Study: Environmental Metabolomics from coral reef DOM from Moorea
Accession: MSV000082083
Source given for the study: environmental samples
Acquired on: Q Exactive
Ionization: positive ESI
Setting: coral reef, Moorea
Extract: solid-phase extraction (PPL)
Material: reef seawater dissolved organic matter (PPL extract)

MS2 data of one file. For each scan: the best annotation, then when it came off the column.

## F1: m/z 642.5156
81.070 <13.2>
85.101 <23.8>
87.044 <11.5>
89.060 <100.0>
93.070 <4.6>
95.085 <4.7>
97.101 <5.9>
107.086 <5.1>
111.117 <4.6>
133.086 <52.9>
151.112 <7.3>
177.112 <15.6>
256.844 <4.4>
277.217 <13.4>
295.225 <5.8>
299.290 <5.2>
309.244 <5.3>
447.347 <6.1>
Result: Likely formula C33H68O10 ([M+NH4]+, ion C33H72NO10+). Class: Organooxygen compounds. Estimated probability 0.95. Retention time: 11.5 min.
Peaks: 81.070 = C6H9+ | 85.101 = C6H13+ | 87.044 = C4H7O2+ | 89.060 = C4H9O2+ | 93.070 = C7H9+ | 95.085 = C7H11+ | 97.101 = C7H13+ | 107.086 = C8H11+ | 111.117 = C8H15+ | 133.086 = C6H13O3+ | 151.112 = C10H15O+ | 177.112 = C8H17O4+ | 277.217 = C18H29O2+
Ranked candidates for C33H68O10 [M+NH4]+: CCCCCCCCCCCCCCCOCCOCCOCCOCCOCCOCCOCCOCCOCCO 48% | something else 52%

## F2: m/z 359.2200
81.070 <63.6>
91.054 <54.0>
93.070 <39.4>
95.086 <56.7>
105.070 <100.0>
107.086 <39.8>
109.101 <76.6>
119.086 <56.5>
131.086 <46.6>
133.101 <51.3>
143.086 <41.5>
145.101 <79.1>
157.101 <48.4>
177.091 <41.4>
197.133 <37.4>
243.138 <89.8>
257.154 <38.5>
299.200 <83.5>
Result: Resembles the [M+H]+ spectrum of 9-hydroxy-1,4a-dimethyl-7-propan-2-yl-2,3,4,9,10,10a-hexahydrophenanthrene-1-carboxylic acid (CC(C)c1ccc2c(c1)C(O)CC1C(C)(C(=O)O)CCCC21C, m/z 317.2111); the precursor differs by +C2H2O. Formula C22H30O4, [M+H]+. The scaffold is a hypothesis. Retention time: 10.5 min.
Peaks: 81.070 = C6H9+ | 91.054 = C7H7+ | 93.070 = C7H9+ | 95.086 = C7H11+ | 105.070 = C8H9+ | 107.086 = C8H11+ | 109.101 = C8H13+ | 119.086 = C9H11+ | 131.086 = C10H11+ | 133.101 = C10H13+ | 143.086 = C11H11+ | 145.101 = C11H13+ | 157.101 = C12H13+ | 177.091 = C11H13O2+ | 197.133 = C15H17+

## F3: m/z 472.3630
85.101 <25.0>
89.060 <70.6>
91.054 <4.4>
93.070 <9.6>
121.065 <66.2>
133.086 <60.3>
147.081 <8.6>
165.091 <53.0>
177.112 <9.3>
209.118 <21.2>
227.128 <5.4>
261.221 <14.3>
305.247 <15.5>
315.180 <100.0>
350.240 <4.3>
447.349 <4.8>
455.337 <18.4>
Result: Composition C26H50NO6+; not identified further. Class: Benzene and substituted derivatives. Estimated probability 1.00. Retention time: 10.9 min.
Peaks: 85.101 = C6H13+ | 91.054 = C7H7+ | 93.070 = C7H9+ | 121.065 = C8H9O+ | 147.081 = C10H11O+ | 165.091 = C10H13O2+ | 209.118 = C12H17O3+ | 227.128 = C12H19O4+ | 315.180 = C16H27O6+ | 455.337 = C26H47O6+ (loss of NH3)

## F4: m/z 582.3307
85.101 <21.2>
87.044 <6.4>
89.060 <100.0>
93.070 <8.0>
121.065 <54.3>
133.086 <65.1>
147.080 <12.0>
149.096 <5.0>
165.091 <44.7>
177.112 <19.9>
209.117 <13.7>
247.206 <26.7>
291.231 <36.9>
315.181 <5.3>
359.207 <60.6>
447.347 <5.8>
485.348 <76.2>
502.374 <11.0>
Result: Likely formula C27H48O10S ([M+NH4]+, ion C27H52NO10S+). Class: Benzene and substituted derivatives. Estimated probability 0.97. Retention time: 11.2 min.
Peaks: 85.101 = C6H13+ | 87.044 = C4H7O2+ | 89.060 = C4H9O2+ | 93.070 = C7H9+ | 121.065 = C8H9O+ | 133.086 = C6H13O3+ | 147.080 = C10H11O+ | 149.096 = C10H13O+ | 165.091 = C10H13O2+ | 177.112 = C8H17O4+ | 209.117 = C12H17O3+ | 247.206 = C17H27O+ | 291.231 = C19H31O2+ | 315.181 = C16H27O6+ | 359.207 = C18H31O7+ | 485.348 = C27H49O7+ (loss of H3NO3S) | 502.374 = C27H52NO7+ (loss of SO3)
Ranked candidates for C27H48O10S [M+NH4]+: CCCCCCCCCc1ccc(OCCOCCOCCOCCOCCOCCOS(=O)(=O)O)cc1 12% | CCCCCCC(C)(C)c1ccc(OCCOCCOCCOCCOCCOCCOS(=O)(=O)O)cc1 (in silico) 4% | something else 84%

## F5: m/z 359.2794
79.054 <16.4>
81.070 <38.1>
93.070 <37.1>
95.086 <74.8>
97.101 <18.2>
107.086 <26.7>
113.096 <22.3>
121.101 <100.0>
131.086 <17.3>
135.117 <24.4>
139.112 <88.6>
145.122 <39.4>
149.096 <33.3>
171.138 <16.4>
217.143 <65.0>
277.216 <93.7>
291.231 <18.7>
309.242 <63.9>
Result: Likely formula C20H38O5 ([M+H]+, ion C20H39O5+). Class: Fatty Acyls. Estimated probability 0.92. Retention time: 10.6 min.
Peaks: 79.054 = C6H7+ | 81.070 = C6H9+ | 93.070 = C7H9+ | 95.086 = C7H11+ | 97.101 = C7H13+ | 107.086 = C8H11+ | 113.096 = C7H13O+ | 121.101 = C9H13+ | 131.086 = C10H11+ | 135.117 = C10H15+ | 139.112 = C9H15O+ | 145.122 = C8H17O2+ | 149.096 = C10H13O+ | 171.138 = C10H19O2+ | 217.143 = C11H21O4+ | 277.216 = C18H29O2+ (loss of C2H10O3) | 291.231 = C19H31O2+ (loss of CH8O3) | 309.242 = C19H33O3+ (loss of CH6O2)

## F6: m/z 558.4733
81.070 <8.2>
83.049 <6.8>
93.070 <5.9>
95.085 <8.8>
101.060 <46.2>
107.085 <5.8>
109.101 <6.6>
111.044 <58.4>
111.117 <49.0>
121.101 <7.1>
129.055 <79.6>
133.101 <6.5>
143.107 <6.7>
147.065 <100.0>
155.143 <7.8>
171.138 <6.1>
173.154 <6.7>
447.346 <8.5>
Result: Best ion formula, uncertain: C32H64NO6+. Estimated probability 0.54. Retention time: 11.5 min.
Peaks: 81.070 = C6H9+ | 83.049 = C5H7O+ | 93.070 = C7H9+ | 95.085 = C7H11+ | 101.060 = C5H9O2+ | 107.085 = C8H11+ | 109.101 = C8H13+ | 111.044 = C6H7O2+ | 111.117 = C8H15+ | 121.101 = C9H13+ | 129.055 = C6H9O3+ | 133.101 = C10H13+ | 143.107 = C8H15O2+ | 147.065 = C6H11O4+ | 155.143 = C10H19O+ | 171.138 = C10H19O2+ | 173.154 = C10H21O2+

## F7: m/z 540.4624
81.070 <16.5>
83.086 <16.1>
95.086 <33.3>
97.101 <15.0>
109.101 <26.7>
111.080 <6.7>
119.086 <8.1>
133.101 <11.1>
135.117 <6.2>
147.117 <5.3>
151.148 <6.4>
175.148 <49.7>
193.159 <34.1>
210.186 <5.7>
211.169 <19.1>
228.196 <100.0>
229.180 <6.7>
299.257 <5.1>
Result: Best ion formula, uncertain: C32H62NO5+. Estimated probability 0.76. Retention time: 12.5 min.
Peaks: 81.070 = C6H9+ | 83.086 = C6H11+ | 95.086 = C7H11+ | 97.101 = C7H13+ | 109.101 = C8H13+ | 111.080 = C7H11O+ | 119.086 = C9H11+ | 133.101 = C10H13+ | 135.117 = C10H15+ | 147.117 = C11H15+ | 151.148 = C11H19+ | 175.148 = C13H19+ | 193.159 = C13H21O+ | 210.186 = C13H24NO+ | 211.169 = C13H23O2+ | 228.196 = C13H26NO2+ | 229.180 = C13H25O3+ | 299.257 = C18H35O3+

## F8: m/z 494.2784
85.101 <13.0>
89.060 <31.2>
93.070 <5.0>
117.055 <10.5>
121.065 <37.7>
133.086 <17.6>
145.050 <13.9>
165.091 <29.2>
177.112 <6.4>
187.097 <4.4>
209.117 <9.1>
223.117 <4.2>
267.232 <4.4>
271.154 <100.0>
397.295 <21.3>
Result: Likely formula C23H40O8S ([M+NH4]+, ion C23H44NO8S+). Estimated probability 0.96. Retention time: 11.0 min.
Peaks: 85.101 = C6H13+ | 89.060 = C4H9O2+ | 93.070 = C7H9+ | 117.055 = C5H9O3+ | 121.065 = C8H9O+ | 133.086 = C6H13O3+ | 145.050 = C6H9O4+ | 165.091 = C10H13O2+ | 177.112 = C8H17O4+ | 187.097 = C9H15O4+ | 209.117 = C12H17O3+ | 223.117 = C9H19O6+ | 267.232 = C17H31O2+ | 271.154 = C14H23O5+ | 397.295 = C23H41O5+ (loss of H3NO3S)
Ranked candidates for C23H40O8S [M+NH4]+: CCCCCCCCCc1ccc(OCCOCCOCCOCCOS(=O)(=O)O)cc1 30% | CCCCCCC(C)(C)c1ccc(OCCOCCOCCOCCOS(=O)(=O)O)cc1 (in silico) 8% | something else 62%

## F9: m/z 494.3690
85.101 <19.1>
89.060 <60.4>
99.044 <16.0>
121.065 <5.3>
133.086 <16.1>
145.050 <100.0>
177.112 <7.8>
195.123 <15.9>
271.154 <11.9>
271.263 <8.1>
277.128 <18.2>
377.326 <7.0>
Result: Likely formula C25H48O8 ([M+NH4]+, ion C25H52NO8+). Estimated probability 1.00. Retention time: 11.0 min.
Peaks: 85.101 = C6H13+ | 89.060 = C4H9O2+ | 99.044 = C5H7O2+ | 121.065 = C8H9O+ | 133.086 = C6H13O3+ | 145.050 = C6H9O4+ | 177.112 = C8H17O4+ | 195.123 = C8H19O5+ | 271.154 = C14H23O5+ | 271.263 = C17H35O2+ | 377.326 = C21H45O5+
Ranked candidates for C25H48O8 [M+NH4]+: CCCCCCCCCCCCCOCCOCCOCCOCCOC(=O)CCC(=O)O (in silico) 22% | something else 78%

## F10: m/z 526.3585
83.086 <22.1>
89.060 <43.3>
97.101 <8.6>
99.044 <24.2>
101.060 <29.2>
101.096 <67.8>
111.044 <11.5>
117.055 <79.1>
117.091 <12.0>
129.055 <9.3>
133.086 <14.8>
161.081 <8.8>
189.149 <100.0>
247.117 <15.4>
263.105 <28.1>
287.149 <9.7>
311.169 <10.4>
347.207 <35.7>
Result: Likely formula C25H48O10 ([M+NH4]+, ion C25H52NO10+). Estimated probability 0.96. Retention time: 10.1 min.
Peaks: 83.086 = C6H11+ | 89.060 = C4H9O2+ | 97.101 = C7H13+ | 99.044 = C5H7O2+ | 101.060 = C5H9O2+ | 101.096 = C6H13O+ | 111.044 = C6H7O2+ | 117.055 = C5H9O3+ | 117.091 = C6H13O2+ | 129.055 = C6H9O3+ | 133.086 = C6H13O3+ | 161.081 = C7H13O4+ | 189.149 = C10H21O3+ | 247.117 = C11H19O6+ | 287.149 = C14H23O6+ | 311.169 = C13H27O8+
Ranked candidates for C25H48O10 [M+NH4]+: bis[2-[2-(2-butoxyethoxy)ethoxy]ethyl] pentanedioate, CCCCOCCOCCOCCOC(=O)CCCC(=O)OCCOCCOCCOCCCC 18% | something else 82%

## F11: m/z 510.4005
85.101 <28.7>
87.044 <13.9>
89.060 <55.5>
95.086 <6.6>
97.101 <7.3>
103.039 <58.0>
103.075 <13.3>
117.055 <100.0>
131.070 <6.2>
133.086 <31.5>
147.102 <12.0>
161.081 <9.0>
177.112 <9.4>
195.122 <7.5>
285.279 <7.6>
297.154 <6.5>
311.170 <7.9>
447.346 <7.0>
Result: Likely formula C26H52O8 ([M+NH4]+, ion C26H56NO8+). Estimated probability 0.96. Retention time: 11.2 min.
Peaks: 85.101 = C6H13+ | 87.044 = C4H7O2+ | 89.060 = C4H9O2+ | 95.086 = C7H11+ | 97.101 = C7H13+ | 103.039 = C4H7O3+ | 103.075 = C5H11O2+ | 117.055 = C5H9O3+ | 131.070 = C6H11O3+ | 133.086 = C6H13O3+ | 147.102 = C7H15O3+ | 161.081 = C7H13O4+ | 177.112 = C8H17O4+ | 195.122 = C8H19O5+ | 285.279 = C18H37O2+ | 297.154 = C12H25O8+ | 311.170 = C13H27O8+
Ranked candidates for C26H52O8 [M+NH4]+: CCCCCCCCCCCCCOCCOCCOCCOCCOCCOCC(=O)OC 16% | CCCCCCCCCCCCOCCOCCOCCOCCOCCOCCC(=O)OC 4% | something else 80%

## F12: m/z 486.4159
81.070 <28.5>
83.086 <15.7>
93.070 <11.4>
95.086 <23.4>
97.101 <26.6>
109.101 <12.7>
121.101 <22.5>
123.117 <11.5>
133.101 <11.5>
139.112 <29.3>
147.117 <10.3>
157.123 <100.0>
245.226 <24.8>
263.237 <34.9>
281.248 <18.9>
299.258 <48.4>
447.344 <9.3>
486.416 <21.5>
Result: Best ion formula, uncertain: C28H56NO5+. Estimated probability 0.88. Retention time: 12.2 min.
Peaks: 81.070 = C6H9+ | 83.086 = C6H11+ | 93.070 = C7H9+ | 95.086 = C7H11+ | 97.101 = C7H13+ | 109.101 = C8H13+ | 121.101 = C9H13+ | 123.117 = C9H15+ | 133.101 = C10H13+ | 139.112 = C9H15O+ | 147.117 = C11H15+ | 157.123 = C9H17O2+ | 245.226 = C18H29+ | 263.237 = C18H31O+ | 281.248 = C18H33O2+ | 299.258 = C18H35O3+ | 486.416 = precursor

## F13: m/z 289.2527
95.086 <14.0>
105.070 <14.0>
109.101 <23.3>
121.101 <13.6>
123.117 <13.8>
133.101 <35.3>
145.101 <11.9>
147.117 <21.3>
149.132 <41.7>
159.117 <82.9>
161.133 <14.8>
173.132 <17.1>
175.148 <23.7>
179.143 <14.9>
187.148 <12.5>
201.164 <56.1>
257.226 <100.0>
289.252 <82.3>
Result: Composition C20H33O+; not identified further. Estimated probability 1.00. Retention time: 11.8 min.
Peaks: 95.086 = C7H11+ | 105.070 = C8H9+ | 109.101 = C8H13+ | 121.101 = C9H13+ | 123.117 = C9H15+ | 133.101 = C10H13+ | 145.101 = C11H13+ | 147.117 = C11H15+ | 149.132 = C11H17+ | 159.117 = C12H15+ | 161.133 = C12H17+ | 173.132 = C13H17+ | 175.148 = C13H19+ | 179.143 = C12H19O+ | 187.148 = C14H19+ | 201.164 = C15H21+ (loss of C5H12O) | 257.226 = C19H29+ (loss of CH4O) | 289.252 = precursor

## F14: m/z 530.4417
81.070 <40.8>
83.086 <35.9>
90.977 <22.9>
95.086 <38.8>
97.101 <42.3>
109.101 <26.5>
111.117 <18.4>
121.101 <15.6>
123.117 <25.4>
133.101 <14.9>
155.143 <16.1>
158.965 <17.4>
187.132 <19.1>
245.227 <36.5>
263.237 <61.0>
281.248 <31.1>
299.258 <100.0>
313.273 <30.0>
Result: Likely formula C30H56O6 ([M+NH4]+, ion C30H60NO6+). Estimated probability 0.91. Retention time: 12.7 min.
Peaks: 81.070 = C6H9+ | 83.086 = C6H11+ | 95.086 = C7H11+ | 97.101 = C7H13+ | 109.101 = C8H13+ | 111.117 = C8H15+ | 121.101 = C9H13+ | 123.117 = C9H15+ | 133.101 = C10H13+ | 155.143 = C10H19O+ | 187.132 = C10H19O3+ | 245.227 = C18H29+ | 263.237 = C18H31O+ | 281.248 = C18H33O2+ | 299.258 = C18H35O3+ | 313.273 = C19H37O3+

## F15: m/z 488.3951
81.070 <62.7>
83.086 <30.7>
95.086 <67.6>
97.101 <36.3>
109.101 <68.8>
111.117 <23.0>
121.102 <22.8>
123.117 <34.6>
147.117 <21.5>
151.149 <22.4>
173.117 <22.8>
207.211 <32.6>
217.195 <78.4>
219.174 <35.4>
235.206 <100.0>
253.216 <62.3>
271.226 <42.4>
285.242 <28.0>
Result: Composition C27H54NO6+; not identified further. Estimated probability 0.98. Retention time: 11.9 min.
Peaks: 81.070 = C6H9+ | 83.086 = C6H11+ | 95.086 = C7H11+ | 97.101 = C7H13+ | 109.101 = C8H13+ | 111.117 = C8H15+ | 121.102 = C9H13+ | 123.117 = C9H15+ | 147.117 = C11H15+ | 151.149 = C11H19+ | 173.117 = C9H17O3+ | 207.211 = C15H27+ | 217.195 = C16H25+ | 219.174 = C15H23O+ | 235.206 = C16H27O+ | 253.216 = C16H29O2+ | 271.226 = C16H31O3+ | 285.242 = C17H33O3+

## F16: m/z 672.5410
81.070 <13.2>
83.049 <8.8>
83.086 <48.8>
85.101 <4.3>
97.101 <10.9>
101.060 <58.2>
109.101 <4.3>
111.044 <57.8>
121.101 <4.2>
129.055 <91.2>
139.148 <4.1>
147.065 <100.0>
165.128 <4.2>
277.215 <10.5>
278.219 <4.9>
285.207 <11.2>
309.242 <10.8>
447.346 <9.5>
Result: Best ion formula, uncertain: C38H74NO8+. Estimated probability 0.57. Retention time: 11.5 min.
Peaks: 81.070 = C6H9+ | 83.049 = C5H7O+ | 83.086 = C6H11+ | 85.101 = C6H13+ | 97.101 = C7H13+ | 101.060 = C5H9O2+ | 109.101 = C8H13+ | 111.044 = C6H7O2+ | 121.101 = C9H13+ | 129.055 = C6H9O3+ | 139.148 = C10H19+ | 147.065 = C6H11O4+ | 165.128 = C11H17O+ | 277.215 = C18H29O2+ | 285.207 = C16H29O4+ | 309.242 = C19H33O3+

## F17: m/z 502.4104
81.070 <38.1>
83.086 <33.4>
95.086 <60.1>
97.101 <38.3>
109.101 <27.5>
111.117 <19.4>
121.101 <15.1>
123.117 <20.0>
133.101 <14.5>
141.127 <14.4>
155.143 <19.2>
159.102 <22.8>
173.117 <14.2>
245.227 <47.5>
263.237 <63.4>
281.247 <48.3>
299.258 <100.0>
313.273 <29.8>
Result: Composition C28H56NO6+; not identified further. Estimated probability 0.95. Retention time: 12.1 min.
Peaks: 81.070 = C6H9+ | 83.086 = C6H11+ | 95.086 = C7H11+ | 97.101 = C7H13+ | 109.101 = C8H13+ | 111.117 = C8H15+ | 121.101 = C9H13+ | 123.117 = C9H15+ | 133.101 = C10H13+ | 141.127 = C9H17O+ | 155.143 = C10H19O+ | 159.102 = C8H15O3+ | 173.117 = C9H17O3+ | 245.227 = C18H29+ | 263.237 = C18H31O+ | 281.247 = C18H33O2+ | 299.258 = C18H35O3+ | 313.273 = C19H37O3+

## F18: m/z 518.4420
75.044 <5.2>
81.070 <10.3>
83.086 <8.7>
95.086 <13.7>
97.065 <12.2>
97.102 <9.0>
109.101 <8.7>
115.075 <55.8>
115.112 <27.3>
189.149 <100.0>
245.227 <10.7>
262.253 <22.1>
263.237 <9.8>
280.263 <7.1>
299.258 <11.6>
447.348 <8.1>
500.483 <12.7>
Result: Composition C29H60NO6+; not identified further. Class: Fatty Acyls. Estimated probability 0.99. Retention time: 12.7 min.
Peaks: 75.044 = C3H7O2+ | 81.070 = C6H9+ | 83.086 = C6H11+ | 95.086 = C7H11+ | 97.065 = C6H9O+ | 97.102 = C7H13+ | 109.101 = C8H13+ | 115.075 = C6H11O2+ | 115.112 = C7H15O+ | 189.149 = C10H21O3+ | 245.227 = C18H29+ | 262.253 = C18H32N+ | 263.237 = C18H31O+ | 280.263 = C18H34NO+ | 299.258 = C18H35O3+

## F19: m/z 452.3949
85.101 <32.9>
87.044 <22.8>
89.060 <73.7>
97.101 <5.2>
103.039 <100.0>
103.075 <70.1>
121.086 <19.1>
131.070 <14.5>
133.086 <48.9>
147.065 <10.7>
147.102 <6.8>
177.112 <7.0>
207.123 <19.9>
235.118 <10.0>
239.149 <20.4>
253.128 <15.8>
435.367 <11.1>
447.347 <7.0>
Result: Likely formula C24H50O6 ([M+NH4]+, ion C24H54NO6+). Estimated probability 0.91. Retention time: 11.0 min.
Peaks: 85.101 = C6H13+ | 87.044 = C4H7O2+ | 97.101 = C7H13+ | 103.039 = C4H7O3+ | 103.075 = C5H11O2+ | 121.086 = C5H13O3+ | 131.070 = C6H11O3+ | 147.065 = C6H11O4+ | 147.102 = C7H15O3+ | 207.123 = C9H19O5+ | 239.149 = C10H23O6+ | 435.367 = C24H51O6+ (loss of NH3)
Ranked candidates for C24H50O6 [M+NH4]+: CCCCCCCCCCCCCCOCCOCCOCCOCCOCCO 49% | something else 51%

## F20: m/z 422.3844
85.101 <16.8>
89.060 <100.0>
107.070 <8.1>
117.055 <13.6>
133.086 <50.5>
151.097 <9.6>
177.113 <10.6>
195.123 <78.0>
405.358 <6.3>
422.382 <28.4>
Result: Likely formula C23H48O5 ([M+NH4]+, ion C23H52NO5+). Estimated probability 0.91. Retention time: 11.5 min.
Peaks: 85.101 = C6H13+ | 107.070 = C4H11O3+ | 117.055 = C5H9O3+ | 151.097 = C6H15O4+ | 195.123 = C8H19O5+ | 405.358 = C23H49O5+ (loss of NH3) | 422.382 = precursor
Ranked candidates for C23H48O5 [M+NH4]+: 2-[2-[2-(2-pentadecoxyethoxy)ethoxy]ethoxy]ethanol, CCCCCCCCCCCCCCCOCCOCCOCCOCCO 48% | something else 52%

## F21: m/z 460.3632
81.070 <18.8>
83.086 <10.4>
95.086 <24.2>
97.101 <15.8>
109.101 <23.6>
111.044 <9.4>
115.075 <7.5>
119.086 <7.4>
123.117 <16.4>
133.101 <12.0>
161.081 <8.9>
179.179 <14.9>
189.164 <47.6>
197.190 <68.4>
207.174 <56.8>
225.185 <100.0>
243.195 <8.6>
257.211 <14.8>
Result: Likely formula C25H46O6 ([M+NH4]+, ion C25H50NO6+). Estimated probability 0.90. Retention time: 11.5 min.
Peaks: 81.070 = C6H9+ | 83.086 = C6H11+ | 95.086 = C7H11+ | 97.101 = C7H13+ | 109.101 = C8H13+ | 111.044 = C6H7O2+ | 115.075 = C6H11O2+ | 119.086 = C9H11+ | 123.117 = C9H15+ | 133.101 = C10H13+ | 161.081 = C7H13O4+ | 179.179 = C13H23+ | 189.164 = C14H21+ | 197.190 = C13H25O+ | 207.174 = C14H23O+ | 225.185 = C14H25O2+ | 243.195 = C14H27O3+ | 257.211 = C15H29O3+

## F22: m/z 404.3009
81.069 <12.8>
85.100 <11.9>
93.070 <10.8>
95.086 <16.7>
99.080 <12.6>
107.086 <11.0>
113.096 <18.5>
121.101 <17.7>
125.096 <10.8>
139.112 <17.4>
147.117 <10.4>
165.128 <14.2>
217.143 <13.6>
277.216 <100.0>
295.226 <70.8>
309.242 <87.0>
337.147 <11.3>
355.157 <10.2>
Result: Likely formula C21H38O6 ([M+NH4]+, ion C21H42NO6+). Estimated probability 0.97. Retention time: 10.4 min.
Peaks: 81.069 = C6H9+ | 85.100 = C6H13+ | 93.070 = C7H9+ | 95.086 = C7H11+ | 99.080 = C6H11O+ | 107.086 = C8H11+ | 113.096 = C7H13O+ | 121.101 = C9H13+ | 125.096 = C8H13O+ | 139.112 = C9H15O+ | 147.117 = C11H15+ | 165.128 = C11H17O+ | 217.143 = C11H21O4+ | 277.216 = C18H29O2+ | 295.226 = C18H31O3+ | 309.242 = C19H33O3+ (loss of C2H9NO3)

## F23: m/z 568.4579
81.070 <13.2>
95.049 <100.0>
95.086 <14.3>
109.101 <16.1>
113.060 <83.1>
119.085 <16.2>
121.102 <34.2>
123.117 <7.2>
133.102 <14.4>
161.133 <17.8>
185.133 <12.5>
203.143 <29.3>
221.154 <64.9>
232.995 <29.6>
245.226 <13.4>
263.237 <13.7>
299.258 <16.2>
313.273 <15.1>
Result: Likely formula C33H58O6 ([M+NH4]+, ion C33H62NO6+). Estimated probability 0.98. Retention time: 11.9 min.
Peaks: 81.070 = C6H9+ | 95.049 = C6H7O+ | 95.086 = C7H11+ | 109.101 = C8H13+ | 113.060 = C6H9O2+ | 119.085 = C9H11+ | 121.102 = C9H13+ | 123.117 = C9H15+ | 133.102 = C10H13+ | 161.133 = C12H17+ | 185.133 = C14H17+ | 203.143 = C14H19O+ | 221.154 = C14H21O2+ | 245.226 = C18H29+ | 263.237 = C18H31O+ | 299.258 = C18H35O3+ | 313.273 = C19H37O3+

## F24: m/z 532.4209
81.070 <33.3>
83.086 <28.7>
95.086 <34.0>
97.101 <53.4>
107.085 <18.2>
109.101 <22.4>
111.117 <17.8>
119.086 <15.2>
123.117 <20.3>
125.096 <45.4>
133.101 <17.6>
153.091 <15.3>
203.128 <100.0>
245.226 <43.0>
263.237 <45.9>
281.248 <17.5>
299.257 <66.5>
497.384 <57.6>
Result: Likely formula C29H54O7 ([M+NH4]+, ion C29H58NO7+). Class: Fatty Acyls. Estimated probability 1.00. Retention time: 11.3 min.
Peaks: 81.070 = C6H9+ | 83.086 = C6H11+ | 95.086 = C7H11+ | 97.101 = C7H13+ | 107.085 = C8H11+ | 109.101 = C8H13+ | 111.117 = C8H15+ | 119.086 = C9H11+ | 123.117 = C9H15+ | 125.096 = C8H13O+ | 133.101 = C10H13+ | 153.091 = C9H13O2+ | 203.128 = C10H19O4+ | 245.226 = C18H29+ | 263.237 = C18H31O+ | 281.248 = C18H33O2+ | 299.257 = C18H35O3+ | 497.384 = C29H53O6+ (loss of H2O + NH3)
